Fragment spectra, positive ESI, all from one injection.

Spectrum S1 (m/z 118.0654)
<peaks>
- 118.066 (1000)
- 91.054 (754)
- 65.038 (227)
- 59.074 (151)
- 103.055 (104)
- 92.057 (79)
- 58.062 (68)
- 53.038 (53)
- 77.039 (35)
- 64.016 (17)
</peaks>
Ion formula C8H8N+; adduct and structure open. It comes off at 87 s.
Assigned peaks: m/z 118.066 C8H8N+ precursor; m/z 91.054 C7H7+ (HCN lost); m/z 77.039 C6H5+ (C2H3N lost); m/z 65.038 C5H5+ (C3H3N lost); m/z 53.038 C4H5+ (C4H3N lost)

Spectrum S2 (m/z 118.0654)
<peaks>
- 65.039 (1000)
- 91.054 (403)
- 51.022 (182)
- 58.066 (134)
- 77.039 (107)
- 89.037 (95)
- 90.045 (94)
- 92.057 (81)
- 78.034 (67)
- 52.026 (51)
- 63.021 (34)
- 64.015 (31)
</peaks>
Ion formula C8H8N+; adduct and structure open. It comes off at 87 s.
Assigned peaks: m/z 91.054 C7H7+ (HCN lost); m/z 89.037 C7H5+ (CH3N lost); m/z 78.034 C5H4N+ (C3H4 lost); m/z 77.039 C6H5+ (C2H3N lost); m/z 65.039 C5H5+ (C3H3N lost); m/z 51.022 C4H3+ (C4H5N lost)

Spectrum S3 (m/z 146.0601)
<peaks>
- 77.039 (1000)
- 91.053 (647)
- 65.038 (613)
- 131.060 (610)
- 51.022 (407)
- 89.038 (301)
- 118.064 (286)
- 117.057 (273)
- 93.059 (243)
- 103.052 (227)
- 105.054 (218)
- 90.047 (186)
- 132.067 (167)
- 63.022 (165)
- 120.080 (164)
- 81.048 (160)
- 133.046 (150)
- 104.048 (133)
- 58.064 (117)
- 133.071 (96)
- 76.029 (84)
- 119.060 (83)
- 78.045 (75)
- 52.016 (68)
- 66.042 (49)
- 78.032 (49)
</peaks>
Ion formula C9H8NO+; adduct and structure open. It comes off at 87 s.
Assigned peaks: m/z 118.064 C8H8N+ (CO lost); m/z 104.048 C7H6N+ (C2H2O lost); m/z 91.053 C7H7+ (C2HNO lost); m/z 89.038 C7H5+ (C2H3NO lost); m/z 77.039 C6H5+ (C3H3NO lost); m/z 65.038 C5H5+ (C4H3NO lost); m/z 63.022 C5H3+ (C4H5NO lost); m/z 51.022 C4H3+ (C5H5NO lost)

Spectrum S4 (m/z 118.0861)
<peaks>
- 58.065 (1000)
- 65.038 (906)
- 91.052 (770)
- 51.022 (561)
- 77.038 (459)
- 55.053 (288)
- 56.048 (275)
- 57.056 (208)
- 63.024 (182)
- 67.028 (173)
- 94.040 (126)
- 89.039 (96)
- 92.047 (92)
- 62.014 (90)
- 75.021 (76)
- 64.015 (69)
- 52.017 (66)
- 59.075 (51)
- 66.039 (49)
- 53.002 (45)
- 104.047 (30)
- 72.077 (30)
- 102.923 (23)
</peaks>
Ion formula C5H12NO2+; adduct and structure open. It comes off at 93 s.
Assigned peaks: m/z 65.038 C5H5+ (2 H2O + NH3 lost); m/z 58.065 C3H8N+ (C2H4O2 lost); m/z 56.048 C3H6N+ (C2H6O2 lost); m/z 55.053 C4H7+ (CH5NO2 lost); m/z 53.002 C3HO+ (C2H11NO lost); m/z 52.017 C3H2N+ (C2H10O2 lost); m/z 51.022 C4H3+ (CH9NO2 lost)

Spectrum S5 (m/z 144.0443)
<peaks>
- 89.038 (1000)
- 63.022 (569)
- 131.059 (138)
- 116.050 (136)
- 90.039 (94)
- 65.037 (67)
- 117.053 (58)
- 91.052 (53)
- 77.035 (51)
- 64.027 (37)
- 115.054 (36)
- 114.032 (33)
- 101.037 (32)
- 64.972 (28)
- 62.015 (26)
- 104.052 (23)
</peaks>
Ion formula C9H6NO+; adduct and structure open. It comes off at 98 s.
Assigned peaks: m/z 116.050 C8H6N+ (CO lost); m/z 89.038 C7H5+ (C2HNO lost); m/z 63.022 C5H3+ (C4H3NO lost)

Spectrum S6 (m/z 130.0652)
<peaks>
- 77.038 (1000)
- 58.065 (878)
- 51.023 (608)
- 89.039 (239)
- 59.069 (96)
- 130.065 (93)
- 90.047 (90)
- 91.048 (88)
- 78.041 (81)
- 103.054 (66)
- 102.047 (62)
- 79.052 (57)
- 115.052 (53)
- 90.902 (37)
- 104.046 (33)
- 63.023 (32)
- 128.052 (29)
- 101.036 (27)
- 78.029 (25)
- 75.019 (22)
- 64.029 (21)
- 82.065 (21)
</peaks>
Ion formula C9H8N+; adduct and structure open. It comes off at 108 s.
Assigned peaks: m/z 130.065 C9H8N+ precursor; m/z 103.054 C8H7+ (HCN lost); m/z 89.039 C7H5+ (C2H3N lost); m/z 77.038 C6H5+ (C3H3N lost); m/z 51.023 C4H3+ (C5H5N lost)

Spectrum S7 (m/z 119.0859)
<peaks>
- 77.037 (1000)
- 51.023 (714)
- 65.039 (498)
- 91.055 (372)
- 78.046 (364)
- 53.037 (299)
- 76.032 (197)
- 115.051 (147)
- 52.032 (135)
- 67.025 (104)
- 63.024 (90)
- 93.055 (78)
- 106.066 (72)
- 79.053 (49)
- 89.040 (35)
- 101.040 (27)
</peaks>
Ion formula C9H11+; adduct and structure open. It comes off at 133 s.
Assigned peaks: m/z 91.055 C7H7+ (C2H4 lost); m/z 79.053 C6H7+ (C3H4 lost); m/z 77.037 C6H5+ (C3H6 lost); m/z 65.039 C5H5+ (C4H6 lost); m/z 63.024 C5H3+ (C4H8 lost); m/z 53.037 C4H5+ (C5H6 lost); m/z 51.023 C4H3+ (C5H8 lost)

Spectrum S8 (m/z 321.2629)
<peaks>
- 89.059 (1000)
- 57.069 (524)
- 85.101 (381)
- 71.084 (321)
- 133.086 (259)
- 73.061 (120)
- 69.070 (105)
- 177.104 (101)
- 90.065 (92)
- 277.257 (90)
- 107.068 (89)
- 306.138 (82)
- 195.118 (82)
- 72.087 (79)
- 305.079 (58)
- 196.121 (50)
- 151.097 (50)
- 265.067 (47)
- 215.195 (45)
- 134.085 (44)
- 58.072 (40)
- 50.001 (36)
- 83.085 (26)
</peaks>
Likely formula C17H36O5 ([M+H]+, ion C17H37O5+). Class: Organooxygen compounds. It comes off at 136 s.
Assigned peaks: m/z 151.097 C6H15O4+; m/z 107.068 C4H11O3+; m/z 85.101 C6H13+; m/z 71.084 C5H11+; m/z 69.070 C5H9+; m/z 57.069 C4H9+
Structure candidates for C17H36O5 [M+H]+, most likely first: 2-[2-[2-(2-nonoxyethoxy)ethoxy]ethoxy]ethanol, CCCCCCCCCOCCOCCOCCOCCO 43%; not listed 57%

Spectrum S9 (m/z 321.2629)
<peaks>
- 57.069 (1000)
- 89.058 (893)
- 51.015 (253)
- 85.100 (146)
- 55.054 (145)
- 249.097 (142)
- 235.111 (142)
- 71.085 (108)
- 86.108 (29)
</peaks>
Likely formula C17H36O5 ([M+H]+, ion C17H37O5+). Class: Organooxygen compounds. It comes off at 136 s.
Assigned peaks: m/z 85.100 C6H13+; m/z 71.085 C5H11+; m/z 57.069 C4H9+; m/z 55.054 C4H7+
Structure candidates for C17H36O5 [M+H]+, most likely first: 2-[2-[2-(2-nonoxyethoxy)ethoxy]ethoxy]ethanol, CCCCCCCCCOCCOCCOCCOCCO 48%; not listed 52%

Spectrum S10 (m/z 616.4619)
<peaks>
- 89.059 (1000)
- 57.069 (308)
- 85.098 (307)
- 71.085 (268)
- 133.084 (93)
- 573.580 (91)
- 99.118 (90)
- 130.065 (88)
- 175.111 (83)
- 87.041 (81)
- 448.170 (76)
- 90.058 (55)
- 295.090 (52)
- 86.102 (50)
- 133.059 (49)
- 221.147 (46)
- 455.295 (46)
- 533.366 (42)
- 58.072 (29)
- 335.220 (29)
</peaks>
Likely formula C30H62O11 ([M+NH4]+, ion C30H66NO11+). It comes off at 140 s.
Assigned peaks: m/z 175.111 C12H15O+; m/z 99.118 C7H15+; m/z 89.059 C4H9O2+; m/z 71.085 C5H11+; m/z 57.069 C4H9+
Structure candidates for C30H62O11 [M+NH4]+, most likely first: CCCCCCCCCCOCCOCCOCCOCCOCCOCCOCCOCCOCCOCCO 48%; CC(C)CCCCCCCOCCOCCOCCOCCOCCOCCOCCOCCOCCOCCO (in silico) 3%; not listed 49%

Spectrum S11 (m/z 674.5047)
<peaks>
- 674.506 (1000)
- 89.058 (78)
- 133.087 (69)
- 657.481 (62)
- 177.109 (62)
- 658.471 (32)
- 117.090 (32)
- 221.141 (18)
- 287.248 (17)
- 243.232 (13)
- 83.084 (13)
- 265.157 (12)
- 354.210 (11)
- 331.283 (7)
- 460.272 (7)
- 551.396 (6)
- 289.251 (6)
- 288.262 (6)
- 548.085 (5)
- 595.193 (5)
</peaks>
Ion formula C33H72NO12+; adduct and structure open. It comes off at 145 s.
Assigned peaks: m/z 674.506 C33H72NO12+ precursor; m/z 658.471 C32H68NO12+ (CH4 lost); m/z 657.481 C33H69O12+ (NH3 lost); m/z 460.272 C19H42NO11+; m/z 354.210 C15H32NO8+; m/z 331.283 C19H39O4+; m/z 289.251 C20H33O+; m/z 265.157 C19H21O+; m/z 243.232 C15H31O2+; m/z 133.087 C6H13O3+; m/z 117.090 C6H13O2+; m/z 89.058 C4H9O2+; m/z 83.084 C6H11+

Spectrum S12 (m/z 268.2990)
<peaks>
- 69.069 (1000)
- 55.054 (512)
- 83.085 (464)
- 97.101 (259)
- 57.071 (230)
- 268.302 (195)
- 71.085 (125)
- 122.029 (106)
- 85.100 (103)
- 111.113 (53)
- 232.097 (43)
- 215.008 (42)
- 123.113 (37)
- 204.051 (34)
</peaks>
Ion formula C18H38N+; adduct and structure open. It comes off at 161 s.
Assigned peaks: m/z 268.302 C18H38N+ precursor; m/z 97.101 C7H13+; m/z 85.100 C6H13+; m/z 83.085 C6H11+; m/z 71.085 C5H11+; m/z 69.069 C5H9+; m/z 57.071 C4H9+; m/z 55.054 C4H7+

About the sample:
Organism: Antarctic bacteria
Instrument: Agilent QTOF
Treatment: sodium nitroprusside (SNP)
Title: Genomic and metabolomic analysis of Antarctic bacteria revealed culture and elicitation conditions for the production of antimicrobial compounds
Tags: Metabolome, Antarctic, Bacteria
Accession: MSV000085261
